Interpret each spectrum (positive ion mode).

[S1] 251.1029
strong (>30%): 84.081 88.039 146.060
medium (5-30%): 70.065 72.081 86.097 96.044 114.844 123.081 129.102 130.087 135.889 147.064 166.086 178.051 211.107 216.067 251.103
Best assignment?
Tentative composition C12H15N2O4+. Elutes at 41 s.
Peak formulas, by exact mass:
70.065: C4H8N+ loss of C8H7NO4
72.081: C4H10N+ loss of C8H5NO4
84.081: C5H10N+ loss of C7H5NO4
88.039: C3H6NO2+ loss of C9H9NO2
96.044: C5H6NO+ loss of C7H9NO3
123.081: C8H11O+ loss of C4H4N2O3
130.087: C6H12NO2+ loss of C6H3NO2
146.060: C9H8NO+ loss of C3H7NO3
166.086: C9H12NO2+ loss of C3H3NO2
178.051: C9H8NO3+ loss of C3H7NO
216.067: C12H10NO3+ loss of H2O + NH3
251.103: C12H15N2O4+ precursor

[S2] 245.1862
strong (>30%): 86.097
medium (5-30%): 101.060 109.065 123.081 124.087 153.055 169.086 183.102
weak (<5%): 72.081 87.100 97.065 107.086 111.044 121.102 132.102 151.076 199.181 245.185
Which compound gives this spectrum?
Formula C12H24N2O3, ion [M+H]+. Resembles Leucylleucine (CC(C)CC(N)C(=O)NC(CC(C)C)C(=O)O) but not peak for peak; possibly an isomer. Ambiguous: H-Leu-Ile-OH (CCC(C)C(NC(=O)C(N)CC(C)C)C(=O)O) fits too. (Carboxylic acids and derivatives). Elutes at 121 s.
Peak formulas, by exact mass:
72.081: C4H10N+ loss of C8H15NO3
86.097: C5H12N+ loss of C7H13NO3
132.102: C6H14NO2+ loss of C6H11NO
199.181: C11H23N2O+ loss of CH2O2
245.185: C12H25N2O3+ precursor

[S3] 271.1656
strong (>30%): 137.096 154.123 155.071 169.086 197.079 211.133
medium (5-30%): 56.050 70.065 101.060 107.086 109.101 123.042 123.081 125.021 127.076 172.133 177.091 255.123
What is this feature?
The ion is C13H23N2O4+. This ion alone may not settle the call. Elutes at 147 s.
Peak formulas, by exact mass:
56.050: C3H6N+
70.065: C4H8N+
101.060: C5H9O2+ loss of C8H14N2O2
107.086: C8H11+ loss of C5H12N2O4
109.101: C8H13+ loss of C5H10N2O4
123.081: C8H11O+ loss of C5H12N2O3
127.076: C7H11O2+ loss of C6H12N2O2
137.096: C9H13O+ loss of C4H10N2O3
154.123: C9H16NO+ loss of C4H7NO3
155.071: C8H11O3+ loss of C5H12N2O
169.086: C9H13O3+ loss of C4H10N2O
172.133: C9H18NO2+ loss of C4H5NO2
177.091: C11H13O2+ loss of C2H10N2O2
211.133: C12H19O3+ loss of CH4N2O

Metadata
Organism: Mus musculus
Instrument: Q Exactive
This injection: material: feces; treatment: mono-colonized with Ruminococcus gnavus
Study: Mono-Colonized GF Reporter Mice
Tags: Germ-free, Mouse
Repository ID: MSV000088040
